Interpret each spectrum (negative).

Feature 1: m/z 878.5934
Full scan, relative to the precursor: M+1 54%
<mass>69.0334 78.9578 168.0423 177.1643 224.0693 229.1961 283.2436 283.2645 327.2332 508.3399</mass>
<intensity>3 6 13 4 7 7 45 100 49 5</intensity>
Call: Likely formula C48H84NO8P ([M+HCOO]-, ion C49H85NO10P-). Elutes at 14.0 min. Collision energy 30.
Assigned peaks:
- 168.0423 C4H11NO4P-
- 224.0693 C7H15NO5P-
- 229.1961 C17H25-
- 283.2436 C21H31-
- 283.2645 C18H35O2-
- 327.2332 C22H31O2-
- 508.3399 C25H51NO7P-

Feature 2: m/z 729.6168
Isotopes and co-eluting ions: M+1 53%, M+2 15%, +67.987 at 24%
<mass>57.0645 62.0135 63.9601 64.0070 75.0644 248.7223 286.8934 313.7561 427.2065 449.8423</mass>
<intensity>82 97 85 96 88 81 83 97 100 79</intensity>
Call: Unassigned. Elutes at 15.4 min. Collision energy 30.

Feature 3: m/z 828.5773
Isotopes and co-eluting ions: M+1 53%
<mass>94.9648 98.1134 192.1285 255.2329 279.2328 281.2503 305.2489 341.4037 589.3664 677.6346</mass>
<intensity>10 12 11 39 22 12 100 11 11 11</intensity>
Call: Likely formula C44H82NO8P ([M+HCOO]-, ion C45H83NO10P-). Likely class: Glycerophospholipids. Elutes at 13.5 min. Collision energy 30.
Assigned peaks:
- 255.2329 C16H31O2-
- 279.2328 C18H31O2-
- 305.2489 C20H33O2-

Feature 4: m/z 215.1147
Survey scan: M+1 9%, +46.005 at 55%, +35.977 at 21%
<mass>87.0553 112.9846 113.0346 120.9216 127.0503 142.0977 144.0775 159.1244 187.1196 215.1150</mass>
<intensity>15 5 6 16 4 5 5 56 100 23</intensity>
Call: Likely formula C8H16N4O3 ([M-H]-, ion C8H15N4O3-). Elutes at 15.7 min. Collision energy 30.
Possible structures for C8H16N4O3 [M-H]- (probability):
- NCCN(C=O)CC(=O)NCCNC=O (in silico), p=0.05
- O=CNCCNCC(=O)NCCNC=O (in silico), p=0.05
- not listed, p=0.90
Assigned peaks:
- 113.0346 C4H5N2O2- loss of C4H10N2O
- 127.0503 C5H7N2O2- loss of C3H8N2O
- 142.0977 C6H12N3O- loss of C2H3NO2
- 144.0775 C5H10N3O2- loss of C3H5NO
- 159.1244 C6H15N4O- loss of C2O2
- 187.1196 C7H15N4O2- loss of CO
- 215.1150 C8H15N4O3- precursor

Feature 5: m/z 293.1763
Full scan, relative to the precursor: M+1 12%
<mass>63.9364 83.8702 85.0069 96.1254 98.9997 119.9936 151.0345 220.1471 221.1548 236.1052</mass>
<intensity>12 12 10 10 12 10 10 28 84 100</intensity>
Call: Likely formula C17H26O4 ([M-H]-, ion C17H25O4-). Elutes at 15.0 min. Collision energy 30.
Possible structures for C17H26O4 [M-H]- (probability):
- CC(C)(C)C1=CC(O)(CCC(=O)O)C=C(C(C)(C)C)C1=O, p=0.27
- CCOC(=O)C1=CC(O)(C(C)(C)C)C(=O)C(C(C)(C)C)=C1, p=0.04
- (3,5-ditert-butyl-4-hydroxyphenyl) 3-hydroxypropanoate, CC(C)(C)c1cc(OC(=O)CCO)cc(C(C)(C)C)c1O, p=0.04
- not listed, p=0.65
Assigned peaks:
- 220.1471 C14H20O2-•
- 221.1548 C14H21O2- loss of C3H4O2
- 236.1052 C13H16O4-•

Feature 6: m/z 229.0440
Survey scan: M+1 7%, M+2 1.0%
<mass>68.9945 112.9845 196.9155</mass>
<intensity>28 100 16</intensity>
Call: No confident match or formula. Elutes at 15.3 min. Collision energy 30.

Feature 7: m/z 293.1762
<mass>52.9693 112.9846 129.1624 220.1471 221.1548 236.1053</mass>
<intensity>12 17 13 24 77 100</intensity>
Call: Likely formula C17H26O4 ([M-H]-, ion C17H25O4-). Elutes at 14.8 min. Collision energy 30.
Possible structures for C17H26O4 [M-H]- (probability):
- CC(C)(C)C1=CC(O)(CCC(=O)O)C=C(C(C)(C)C)C1=O, p=0.27
- CCOC(=O)C1=CC(O)(C(C)(C)C)C(=O)C(C(C)(C)C)=C1, p=0.04
- (3,5-ditert-butyl-4-hydroxyphenyl) 3-hydroxypropanoate, CC(C)(C)c1cc(OC(=O)CCO)cc(C(C)(C)C)c1O, p=0.04
- not listed, p=0.65
Assigned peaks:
- 220.1471 C14H20O2-•
- 221.1548 C14H21O2- loss of C3H4O2
- 236.1053 C13H16O4-•

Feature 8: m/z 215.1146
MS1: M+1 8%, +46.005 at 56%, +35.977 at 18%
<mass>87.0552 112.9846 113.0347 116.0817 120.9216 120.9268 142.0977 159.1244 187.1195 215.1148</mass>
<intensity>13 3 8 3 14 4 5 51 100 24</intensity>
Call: Likely formula C8H16N4O3 ([M-H]-, ion C8H15N4O3-). Elutes at 14.5 min. Collision energy 30.
Possible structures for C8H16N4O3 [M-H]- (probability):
- NCCN(C=O)CC(=O)NCCNC=O (in silico), p=0.05
- O=CNCCNCC(=O)NCCNC=O (in silico), p=0.05
- not listed, p=0.90
Assigned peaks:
- 113.0347 C4H5N2O2- loss of C4H10N2O
- 142.0977 C6H12N3O- loss of C2H3NO2
- 159.1244 C6H15N4O- loss of C2O2
- 187.1195 C7H15N4O2- loss of CO
- 215.1148 C8H15N4O3- precursor

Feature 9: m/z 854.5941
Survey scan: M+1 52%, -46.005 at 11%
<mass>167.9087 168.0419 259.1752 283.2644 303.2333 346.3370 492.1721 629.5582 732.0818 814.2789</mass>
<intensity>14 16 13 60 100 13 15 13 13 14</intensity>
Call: Ion formula C47H85NO10P-; adduct and structure open. Elutes at 14.2 min. Collision energy 30.
Assigned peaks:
- 168.0419 C4H11NO4P-
- 283.2644 C18H35O2-
- 303.2333 C20H31O2-

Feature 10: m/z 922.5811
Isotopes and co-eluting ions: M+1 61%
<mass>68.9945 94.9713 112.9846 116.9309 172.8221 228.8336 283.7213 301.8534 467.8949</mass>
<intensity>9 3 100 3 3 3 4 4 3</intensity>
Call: Ion formula C48H86NNaO12P-; adduct and structure open. This ion alone may not settle the call. Elutes at 14.3 min. Collision energy 30.
Assigned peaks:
- 112.9846 C2H2NaO4-

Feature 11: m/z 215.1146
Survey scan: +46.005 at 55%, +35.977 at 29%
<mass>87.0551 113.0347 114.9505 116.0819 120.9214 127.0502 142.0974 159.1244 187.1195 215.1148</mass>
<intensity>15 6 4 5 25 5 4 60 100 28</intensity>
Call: Likely formula C8H16N4O3 ([M-H]-, ion C8H15N4O3-). Likely class: Carboxylic acids and derivatives. Elutes at 13.3 min. Collision energy 30.
Possible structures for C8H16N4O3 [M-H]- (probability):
- NCCN(C=O)CC(=O)NCCNC=O (in silico), p=0.05
- O=CNCCNCC(=O)NCCNC=O (in silico), p=0.05
- not listed, p=0.90
Assigned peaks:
- 113.0347 C4H5N2O2- loss of C4H10N2O
- 116.0819 C4H10N3O- loss of C4H5NO2
- 127.0502 C5H7N2O2- loss of C3H8N2O
- 142.0974 C6H12N3O- loss of C2H3NO2
- 159.1244 C6H15N4O- loss of C2O2
- 187.1195 C7H15N4O2- loss of CO
- 215.1148 C8H15N4O3- precursor

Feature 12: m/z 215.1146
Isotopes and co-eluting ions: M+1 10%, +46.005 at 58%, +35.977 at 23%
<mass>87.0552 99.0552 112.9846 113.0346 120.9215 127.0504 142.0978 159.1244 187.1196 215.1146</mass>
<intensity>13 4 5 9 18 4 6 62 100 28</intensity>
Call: Likely formula C8H16N4O3 ([M-H]-, ion C8H15N4O3-). Elutes at 14.1 min. Collision energy 30.
Possible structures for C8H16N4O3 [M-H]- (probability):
- NCCN(C=O)CC(=O)NCCNC=O (in silico), p=0.05
- O=CNCCNCC(=O)NCCNC=O (in silico), p=0.05
- not listed, p=0.90
Assigned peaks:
- 113.0346 C4H5N2O2- loss of C4H10N2O
- 142.0978 C6H12N3O- loss of C2H3NO2
- 159.1244 C6H15N4O- loss of C2O2
- 187.1196 C7H15N4O2- loss of CO
- 215.1146 C8H15N4O3- precursor

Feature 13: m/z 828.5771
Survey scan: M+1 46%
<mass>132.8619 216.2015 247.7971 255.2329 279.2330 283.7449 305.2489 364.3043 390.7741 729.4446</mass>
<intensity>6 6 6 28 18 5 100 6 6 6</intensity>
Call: Likely formula C44H82NO8P ([M+HCOO]-, ion C45H83NO10P-). Elutes at 13.4 min. Collision energy 30.
Assigned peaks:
- 255.2329 C16H31O2-
- 279.2330 C18H31O2-
- 305.2489 C20H33O2-

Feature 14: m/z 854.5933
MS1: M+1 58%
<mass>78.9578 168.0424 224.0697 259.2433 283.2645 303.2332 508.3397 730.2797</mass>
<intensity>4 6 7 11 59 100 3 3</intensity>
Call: [M+HCOO]- of PC 38:4, C46H84NO8P. Elutes at 14.6 min. Collision energy 30.
Assigned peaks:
- 168.0424 C4H11NO4P-
- 224.0697 C7H15NO5P-
- 259.2433 C19H31-
- 283.2645 C18H35O2-
- 303.2332 C20H31O2-

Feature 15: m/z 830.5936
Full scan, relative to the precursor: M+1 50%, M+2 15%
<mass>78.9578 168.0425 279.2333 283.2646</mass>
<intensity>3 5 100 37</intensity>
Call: Likely formula C44H84NO8P ([M+HCOO]-, ion C45H85NO10P-). Likely class: Glycerophospholipids. Elutes at 14.8 min. Collision energy 30.
Assigned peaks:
- 168.0425 C4H11NO4P-
- 279.2333 C18H31O2-
- 283.2646 C18H35O2-

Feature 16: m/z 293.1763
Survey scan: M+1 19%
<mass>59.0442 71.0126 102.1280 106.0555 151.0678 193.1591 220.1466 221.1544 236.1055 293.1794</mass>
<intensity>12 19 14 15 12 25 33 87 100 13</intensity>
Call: Likely formula C17H26O4 ([M-H]-, ion C17H25O4-). Elutes at 14.3 min. Collision energy 30.
Possible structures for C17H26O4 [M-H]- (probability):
- CC(C)(C)C1=CC(O)(CCC(=O)O)C=C(C(C)(C)C)C1=O, p=0.18
- CCOC(=O)C1=CC(O)(C(C)(C)C)C(=O)C(C(C)(C)C)=C1, p=0.04
- (3,5-ditert-butyl-4-hydroxyphenyl) 3-hydroxypropanoate, CC(C)(C)c1cc(OC(=O)CCO)cc(C(C)(C)C)c1O, p=0.04
- not listed, p=0.74
Assigned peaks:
- 193.1591 C13H21O- loss of C4H4O3
- 220.1466 C14H20O2-•
- 221.1544 C14H21O2- loss of C3H4O2
- 236.1055 C13H16O4-•

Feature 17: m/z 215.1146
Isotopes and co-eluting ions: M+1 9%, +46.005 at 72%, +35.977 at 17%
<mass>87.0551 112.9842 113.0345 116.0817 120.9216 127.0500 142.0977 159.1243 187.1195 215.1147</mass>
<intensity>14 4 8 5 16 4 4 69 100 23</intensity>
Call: Likely formula C8H16N4O3 ([M-H]-, ion C8H15N4O3-). Elutes at 15.4 min. Collision energy 30.
Possible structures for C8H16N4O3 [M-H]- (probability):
- NCCN(C=O)CC(=O)NCCNC=O (in silico), p=0.05
- O=CNCCNCC(=O)NCCNC=O (in silico), p=0.05
- not listed, p=0.90
Assigned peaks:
- 159.1243 C6H15N4O- loss of C2O2
- 187.1195 C7H15N4O2- loss of CO
- 215.1147 C8H15N4O3- precursor

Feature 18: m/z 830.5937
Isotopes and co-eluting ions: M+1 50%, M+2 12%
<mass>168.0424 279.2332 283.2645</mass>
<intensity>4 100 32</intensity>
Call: Likely formula C44H84NO8P ([M+HCOO]-, ion C45H85NO10P-). Likely class: Glycerophospholipids. Elutes at 14.7 min. Collision energy 30.
Assigned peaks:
- 168.0424 C4H11NO4P-
- 279.2332 C18H31O2-
- 283.2645 C18H35O2-

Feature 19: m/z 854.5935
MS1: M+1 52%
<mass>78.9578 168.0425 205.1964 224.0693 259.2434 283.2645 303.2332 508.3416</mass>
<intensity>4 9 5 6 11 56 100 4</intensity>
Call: [M+HCOO]- of PC 38:4, C46H84NO8P. Elutes at 14.5 min. Collision energy 30.
Assigned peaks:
- 168.0425 C4H11NO4P-
- 205.1964 C15H25-
- 224.0693 C7H15NO5P-
- 259.2434 C19H31-
- 283.2645 C18H35O2-
- 303.2332 C20H31O2-

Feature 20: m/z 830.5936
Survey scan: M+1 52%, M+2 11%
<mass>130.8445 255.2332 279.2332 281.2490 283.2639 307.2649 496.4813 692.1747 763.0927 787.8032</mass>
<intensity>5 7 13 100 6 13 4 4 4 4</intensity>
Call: Likely formula C44H84NO8P ([M+HCOO]-, ion C45H85NO10P-). Likely class: Glycerophospholipids. Elutes at 14.3 min. Collision energy 30.
Assigned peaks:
- 255.2332 C16H31O2-
- 279.2332 C18H31O2-
- 281.2490 C18H33O2-
- 283.2639 C18H35O2-
- 307.2649 C20H35O2-

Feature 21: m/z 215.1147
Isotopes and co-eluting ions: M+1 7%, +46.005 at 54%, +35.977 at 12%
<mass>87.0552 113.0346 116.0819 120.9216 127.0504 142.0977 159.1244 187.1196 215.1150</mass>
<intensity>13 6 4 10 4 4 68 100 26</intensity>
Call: Likely formula C8H16N4O3 ([M-H]-, ion C8H15N4O3-). Elutes at 14.6 min. Collision energy 30.
Possible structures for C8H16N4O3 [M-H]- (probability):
- NCCN(C=O)CC(=O)NCCNC=O (in silico), p=0.05
- O=CNCCNCC(=O)NCCNC=O (in silico), p=0.05
- not listed, p=0.90
Assigned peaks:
- 113.0346 C4H5N2O2- loss of C4H10N2O
- 142.0977 C6H12N3O- loss of C2H3NO2
- 159.1244 C6H15N4O- loss of C2O2
- 187.1196 C7H15N4O2- loss of CO
- 215.1150 C8H15N4O3- precursor

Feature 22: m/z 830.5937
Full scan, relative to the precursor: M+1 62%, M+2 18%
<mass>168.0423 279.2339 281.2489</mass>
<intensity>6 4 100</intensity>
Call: Likely formula C44H84NO8P ([M+HCOO]-, ion C45H85NO10P-). Elutes at 14.2 min. Collision energy 30.
Assigned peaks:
- 168.0423 C4H11NO4P-
- 281.2489 C18H33O2-

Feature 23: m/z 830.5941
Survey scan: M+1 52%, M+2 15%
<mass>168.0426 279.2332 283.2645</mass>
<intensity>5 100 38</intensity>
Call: Likely formula C44H84NO8P ([M+HCOO]-, ion C45H85NO10P-). Likely class: Glycerophospholipids. Elutes at 14.9 min. Collision energy 30.
Assigned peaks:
- 168.0426 C4H11NO4P-
- 279.2332 C18H31O2-
- 283.2645 C18H35O2-

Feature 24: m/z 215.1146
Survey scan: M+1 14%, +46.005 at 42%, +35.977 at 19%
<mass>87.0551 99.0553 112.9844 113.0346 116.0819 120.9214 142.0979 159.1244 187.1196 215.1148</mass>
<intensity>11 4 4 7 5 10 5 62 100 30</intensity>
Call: Likely formula C8H16N4O3 ([M-H]-, ion C8H15N4O3-). Elutes at 14.4 min. Collision energy 30.
Possible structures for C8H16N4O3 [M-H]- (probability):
- NCCN(C=O)CC(=O)NCCNC=O (in silico), p=0.05
- O=CNCCNCC(=O)NCCNC=O (in silico), p=0.05
- not listed, p=0.90
Assigned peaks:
- 113.0346 C4H5N2O2- loss of C4H10N2O
- 116.0819 C4H10N3O- loss of C4H5NO2
- 142.0979 C6H12N3O- loss of C2H3NO2
- 159.1244 C6H15N4O- loss of C2O2
- 187.1196 C7H15N4O2- loss of CO
- 215.1148 C8H15N4O3- precursor

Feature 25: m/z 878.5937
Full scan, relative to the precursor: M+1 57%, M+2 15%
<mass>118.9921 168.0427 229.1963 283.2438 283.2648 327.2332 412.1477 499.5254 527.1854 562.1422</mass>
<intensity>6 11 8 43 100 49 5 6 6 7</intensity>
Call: Likely formula C48H84NO8P ([M+HCOO]-, ion C49H85NO10P-). Elutes at 14.1 min. Collision energy 30.
Assigned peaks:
- 168.0427 C4H11NO4P-
- 229.1963 C17H25-
- 283.2438 C21H31-
- 283.2648 C18H35O2-
- 327.2332 C22H31O2-
- 499.5254 C36H67-

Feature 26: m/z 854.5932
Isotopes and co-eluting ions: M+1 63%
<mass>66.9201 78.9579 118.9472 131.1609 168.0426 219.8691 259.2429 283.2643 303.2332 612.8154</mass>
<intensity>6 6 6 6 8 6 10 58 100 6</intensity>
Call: [M+HCOO]- of PC 38:4, C46H84NO8P. Elutes at 14.7 min. Collision energy 30.
Assigned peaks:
- 78.9579 O3P-
- 168.0426 C4H11NO4P-
- 259.2429 C19H31-
- 283.2643 C18H35O2-
- 303.2332 C20H31O2-

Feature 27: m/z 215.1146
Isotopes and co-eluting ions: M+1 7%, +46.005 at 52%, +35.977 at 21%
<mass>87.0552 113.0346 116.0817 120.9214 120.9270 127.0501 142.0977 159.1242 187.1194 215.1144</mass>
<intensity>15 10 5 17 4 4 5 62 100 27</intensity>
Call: Likely formula C8H16N4O3 ([M-H]-, ion C8H15N4O3-). Elutes at 14.7 min. Collision energy 30.
Possible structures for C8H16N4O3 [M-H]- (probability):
- NCCN(C=O)CC(=O)NCCNC=O (in silico), p=0.05
- O=CNCCNCC(=O)NCCNC=O (in silico), p=0.05
- not listed, p=0.90
Assigned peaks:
- 113.0346 C4H5N2O2- loss of C4H10N2O
- 142.0977 C6H12N3O- loss of C2H3NO2
- 159.1242 C6H15N4O- loss of C2O2
- 187.1194 C7H15N4O2- loss of CO
- 215.1144 C8H15N4O3- precursor

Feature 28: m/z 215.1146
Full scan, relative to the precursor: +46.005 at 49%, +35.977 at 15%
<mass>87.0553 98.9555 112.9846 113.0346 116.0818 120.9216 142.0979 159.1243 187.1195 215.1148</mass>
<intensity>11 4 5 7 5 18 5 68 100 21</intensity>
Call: Likely formula C8H16N4O3 ([M-H]-, ion C8H15N4O3-). Elutes at 15.5 min. Collision energy 30.
Possible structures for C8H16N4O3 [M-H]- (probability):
- NCCN(C=O)CC(=O)NCCNC=O (in silico), p=0.05
- O=CNCCNCC(=O)NCCNC=O (in silico), p=0.05
- not listed, p=0.90
Assigned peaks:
- 87.0553 C3H7N2O- loss of C5H8N2O2
- 113.0346 C4H5N2O2- loss of C4H10N2O
- 116.0818 C4H10N3O- loss of C4H5NO2
- 142.0979 C6H12N3O- loss of C2H3NO2
- 159.1243 C6H15N4O- loss of C2O2
- 187.1195 C7H15N4O2- loss of CO
- 215.1148 C8H15N4O3- precursor

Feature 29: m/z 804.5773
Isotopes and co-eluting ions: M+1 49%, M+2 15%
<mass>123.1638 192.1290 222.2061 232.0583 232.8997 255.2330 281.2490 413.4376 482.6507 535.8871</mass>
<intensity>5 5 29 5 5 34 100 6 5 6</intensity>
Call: [M+HCOO]- of PC 34:1, C42H82NO8P. Elutes at 14.0 min. Collision energy 30.
Assigned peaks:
- 232.0583 C5H15NO7P-
- 255.2330 C16H31O2-
- 281.2490 C18H33O2-
- 413.4376 C27H57O2-

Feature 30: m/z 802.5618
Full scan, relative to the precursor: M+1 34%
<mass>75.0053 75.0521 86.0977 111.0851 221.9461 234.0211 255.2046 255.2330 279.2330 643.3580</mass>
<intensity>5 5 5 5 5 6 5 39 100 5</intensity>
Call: [M+HCOO]- of PC 34:2, C42H80NO8P. Elutes at 13.4 min. Collision energy 30.
Assigned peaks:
- 86.0977 C5H12N-
- 255.2330 C16H31O2-
- 279.2330 C18H31O2-

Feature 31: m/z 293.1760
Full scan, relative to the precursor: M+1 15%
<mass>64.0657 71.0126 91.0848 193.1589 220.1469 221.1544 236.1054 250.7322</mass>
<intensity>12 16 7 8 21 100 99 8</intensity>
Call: Likely formula C17H26O4 ([M-H]-, ion C17H25O4-). Elutes at 13.2 min. Collision energy 30.
Possible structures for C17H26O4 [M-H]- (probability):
- CC(C)(C)C1=CC(O)(CCC(=O)O)C=C(C(C)(C)C)C1=O, p=0.18
- CCOC(=O)C1=CC(O)(C(C)(C)C)C(=O)C(C(C)(C)C)=C1, p=0.04
- (3,5-ditert-butyl-4-hydroxyphenyl) 3-hydroxypropanoate, CC(C)(C)c1cc(OC(=O)CCO)cc(C(C)(C)C)c1O, p=0.04
- not listed, p=0.74
Assigned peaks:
- 193.1589 C13H21O- loss of C4H4O3
- 220.1469 C14H20O2-•
- 221.1544 C14H21O2- loss of C3H4O2
- 236.1054 C13H16O4-•

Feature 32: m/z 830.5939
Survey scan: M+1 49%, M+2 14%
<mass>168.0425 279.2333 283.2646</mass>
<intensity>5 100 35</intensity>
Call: Likely formula C44H84NO8P ([M+HCOO]-, ion C45H85NO10P-). Elutes at 14.7 min. Collision energy 30.
Assigned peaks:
- 168.0425 C4H11NO4P-
- 279.2333 C18H31O2-
- 283.2646 C18H35O2-

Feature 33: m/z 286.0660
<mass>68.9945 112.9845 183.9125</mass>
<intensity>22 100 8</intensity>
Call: No confident match or formula. Elutes at 13.9 min. Collision energy 30.

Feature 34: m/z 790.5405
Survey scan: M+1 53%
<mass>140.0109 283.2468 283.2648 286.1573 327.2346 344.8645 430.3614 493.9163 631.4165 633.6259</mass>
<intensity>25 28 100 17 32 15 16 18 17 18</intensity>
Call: Level 3: PE 18:0_22:6 | C45H78NO8P | [M-H]-. Elutes at 14.2 min. Collision energy 30.
Assigned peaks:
- 140.0109 C2H7NO4P-
- 283.2648 C18H35O2-
- 286.1573 C14H25NO3P-

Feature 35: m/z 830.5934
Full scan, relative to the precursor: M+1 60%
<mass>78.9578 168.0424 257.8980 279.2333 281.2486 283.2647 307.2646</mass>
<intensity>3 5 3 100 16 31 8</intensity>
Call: Likely formula C44H84NO8P ([M+HCOO]-, ion C45H85NO10P-). Elutes at 14.5 min. Collision energy 30.
Assigned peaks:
- 168.0424 C4H11NO4P-
- 279.2333 C18H31O2-
- 281.2486 C18H33O2-
- 283.2647 C18H35O2-
- 307.2646 C20H35O2-

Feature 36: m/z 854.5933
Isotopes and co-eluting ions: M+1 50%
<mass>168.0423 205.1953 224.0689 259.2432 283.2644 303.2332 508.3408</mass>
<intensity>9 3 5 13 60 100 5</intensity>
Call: [M+HCOO]- of PC 38:4, C46H84NO8P. Elutes at 14.3 min. Collision energy 30.
Assigned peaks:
- 168.0423 C4H11NO4P-
- 224.0689 C7H15NO5P-
- 259.2432 C19H31-
- 283.2644 C18H35O2-
- 303.2332 C20H31O2-
- 508.3408 C25H51NO7P-

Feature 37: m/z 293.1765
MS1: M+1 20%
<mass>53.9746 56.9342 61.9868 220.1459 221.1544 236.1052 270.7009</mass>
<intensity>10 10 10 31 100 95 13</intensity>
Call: Likely formula C17H26O4 ([M-H]-, ion C17H25O4-). Elutes at 14.1 min. Collision energy 30.
Possible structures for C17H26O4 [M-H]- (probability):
- CC(C)(C)C1=CC(O)(CCC(=O)O)C=C(C(C)(C)C)C1=O, p=0.18
- CCOC(=O)C1=CC(O)(C(C)(C)C)C(=O)C(C(C)(C)C)=C1, p=0.04
- (3,5-ditert-butyl-4-hydroxyphenyl) 3-hydroxypropanoate, CC(C)(C)c1cc(OC(=O)CCO)cc(C(C)(C)C)c1O, p=0.04
- not listed, p=0.74
Assigned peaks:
- 220.1459 C14H20O2-•
- 221.1544 C14H21O2- loss of C3H4O2
- 236.1052 C13H16O4-•

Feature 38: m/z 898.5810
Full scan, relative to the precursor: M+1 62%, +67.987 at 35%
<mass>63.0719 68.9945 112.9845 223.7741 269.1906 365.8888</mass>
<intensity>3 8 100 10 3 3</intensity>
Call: Ion formula C46H86NNaO12P-; adduct and structure open. This ion alone may not settle the call. Elutes at 14.6 min. Collision energy 30.
Assigned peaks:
- 112.9845 C2H2NaO4-

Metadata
Instrument: Thermo Q Exactive HF-X Orbitrap
Study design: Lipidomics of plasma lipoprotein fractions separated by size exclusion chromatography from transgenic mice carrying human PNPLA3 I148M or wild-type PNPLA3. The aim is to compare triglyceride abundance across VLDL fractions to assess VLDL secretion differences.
This injection: method: reversed phase C30, polarity switching; run type: pooled QC; sample source: Plasma VLDL Fraction; sec fraction: QC Pool; material: Blood (plasma)
Study: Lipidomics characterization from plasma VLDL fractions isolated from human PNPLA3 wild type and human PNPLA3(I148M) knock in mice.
